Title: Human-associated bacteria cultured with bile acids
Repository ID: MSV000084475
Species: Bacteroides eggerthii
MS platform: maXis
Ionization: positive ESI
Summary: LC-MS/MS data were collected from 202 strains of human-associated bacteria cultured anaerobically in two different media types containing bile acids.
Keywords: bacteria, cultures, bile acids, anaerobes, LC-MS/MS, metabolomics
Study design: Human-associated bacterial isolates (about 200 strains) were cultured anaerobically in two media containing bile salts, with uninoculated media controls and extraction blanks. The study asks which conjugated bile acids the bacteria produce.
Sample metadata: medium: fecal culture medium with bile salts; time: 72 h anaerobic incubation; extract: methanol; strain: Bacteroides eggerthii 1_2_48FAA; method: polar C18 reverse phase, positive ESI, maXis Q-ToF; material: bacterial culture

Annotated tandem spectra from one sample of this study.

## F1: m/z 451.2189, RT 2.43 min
# low (≤ 10 %)
84.044 [C4H6NO+], 84.079, 86.096 [C5H12N+], 110.071 [C5H8N3+], 127.086 [C6H11N2O+], 136.076 [C8H10NO+], 138.090, 155.085, 181.098, 184.114, 205.096, 213.122 [C10H17N2O3+], 215.140, 226.122, 260.127
# mid (10–40 %)
86.060, 102.054 [C4H8NO2+], 116.070 [C5H10NO2+], 183.114 [C9H15N2O2+], 223.107 [C11H15N2O3+]
# high (> 40 %)
120.080 [C8H10N+], 201.124 [C9H17N2O3+]
Annotation: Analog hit: Glu-Val-Phe | CC(C)C(NC(=O)C(N)CCC(=O)O)C(=O)NC(Cc1ccccc1)C(=O)O | [M+H]+ | delta +57.0215 | +C2H3NO. Formula C21H30N4O7, [M+H]+. The formula is firmer than the structure.

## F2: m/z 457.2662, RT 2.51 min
# low (≤ 10 %)
85.029 [C4H5O2+], 127.090, 129.101 [C6H13N2O+], 166.086 [C9H12NO2+], 199.181 [C11H23N2O+], 280.164 [C14H22N3O3+], 328.222 [C16H30N3O4+]
# mid (10–40 %)
84.043, 86.096 [C5H12N+], 116.070 [C5H10NO2+], 120.083, 136.075 [C8H10NO+], 143.120, 182.107, 183.147, 197.128 [C10H17N2O2+], 199.108 [C9H15N2O3+], 215.141 [C13H17N3+•], 231.173
# high (> 40 %)
169.135, 181.098 [C9H13N2O2+], 209.093 [C10H13N2O3+]
Annotation: Likely formula C21H36N4O7 ([M+H]+, ion C21H37N4O7+). Likely class: Polypeptides. Confidence 0.93.
Structure candidates for C21H36N4O7 [M+H]+, most likely first: CC(C)CC(NC(=O)C(NC(=O)C1CCCN1C(=O)C(N)CCC(=O)O)C(C)C)C(=O)O (in silico) (0.07); CCC(C)C(NC(=O)C(NC(=O)C1CCCN1C(=O)C(N)CCC(=O)O)C(C)C)C(=O)O (in silico) (0.04); none of these (0.89)

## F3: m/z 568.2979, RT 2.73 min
# low (≤ 10 %)
170.139, 195.077 [C9H11N2O3+], 213.087 [C9H13N2O4+], 223.069, 227.111, 241.080, 255.101 [C16H15O3+], 292.132, 310.137, 329.231 [C18H33O5+], 339.140, 409.211
# mid (10–40 %)
197.127, 231.171 [C11H23N2O3+], 328.222 [C16H30N3O4+], 338.135 [C15H20N3O6+]
# high (> 40 %)
169.134 [C9H17N2O+]
Annotation: Likely formula C26H41N5O9 ([M+H]+, ion C26H42N5O9+). Likely class: Polypeptides. Confidence 0.95.
Structure candidates for C26H41N5O9 [M+H]+, most likely first: CC(C)CC(NC(=O)C(NC(=O)C1CCCN1C(=O)C(CCC(=O)O)NC(=O)C1CCC(=O)N1)C(C)C)C(=O)O (in silico) (0.08); CCC(C)C(NC(=O)C(NC(=O)C1CCCN1C(=O)C(CCC(=O)O)NC(=O)C1CCC(=O)N1)C(C)C)C(=O)O (in silico) (0.03); none of these (0.89)

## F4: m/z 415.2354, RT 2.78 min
# mid (10–40 %)
84.039, 114.090 [C6H12NO+], 132.075, 143.125, 146.058, 168.049, 170.058, 171.114 [C8H15N2O2+], 183.798, 185.164 [C10H21N2O+], 189.082, 195.153, 205.099, 211.143 [C11H19N2O2+], 273.106, 298.984, 313.152, 381.115
# high (> 40 %)
86.096 [C5H12N+], 159.089, 183.151, 188.072 [C11H10NO2+]
Annotation: Likely formula C22H30N4O4 ([M+H]+, ion C22H31N4O4+). Confidence 0.98.
Structure candidates for C22H30N4O4 [M+H]+, most likely first: CC(C)CC(NC(=O)C1CCCN1)C(=O)NC(Cc1c[nH]c2ccccc12)C(=O)O (0.45); CCC(C)C(NC(=O)C1CCCN1)C(=O)NC(Cc1c[nH]c2ccccc12)C(=O)O (0.19); none of these (0.36)

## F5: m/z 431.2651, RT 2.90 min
# low (≤ 10 %)
95.088, 98.063, 122.027, 187.127, 189.084, 199.019, 247.998, 250.057, 273.189, 296.121, 303.016, 303.159 [C18H23O4+], 328.103, 381.169
# mid (10–40 %)
132.082, 146.059 [C9H8NO+], 159.094, 188.135, 199.180 [C11H23N2O+], 205.103
# high (> 40 %)
86.096 [C5H12N+], 188.071 [C11H10NO2+]
Annotation: Composition C23H35N4O4+; not identified further. Confidence 0.98.

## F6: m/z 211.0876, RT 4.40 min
# low (≤ 10 %)
75.044, 82.065, 107.050 [C7H7O+], 110.059, 131.934, 142.067, 145.016, 149.943, 153.066, 154.071, 183.152, 184.938, 185.071 [C11H9N2O+ (loss of C2H2)], 196.893
# mid (10–40 %)
84.959, 111.937, 170.079, 185.934, 192.066
# high (> 40 %)
169.075 [C11H9N2+ (loss of C2H2O)], 193.077 [C13H9N2+ (loss of H2O)], 211.088 [precursor]
Annotation: Likely formula C13H10N2O ([M+H]+, ion C13H11N2O+). Confidence 0.94.
Structure candidates for C13H10N2O [M+H]+, most likely first: 1-acetyl beta carboline, CC(=O)c1nccc2c1[nH]c1ccccc12 (0.35); none of these (0.65)

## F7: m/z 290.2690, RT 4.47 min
# low (≤ 10 %)
91.045, 131.976, 134.942, 142.073, 150.894, 154.019, 160.028, 160.989, 172.043, 174.897, 186.993, 241.137, 246.915, 251.092, 274.928, 277.953
# mid (10–40 %)
170.918, 243.250, 259.084
# high (> 40 %)
88.075 [C4H10NO+], 242.249 [C15H32NO+ (loss of CH4O2)], 290.270 [precursor]
Annotation: Composition C16H36NO3+; not identified further. Confidence 0.96.
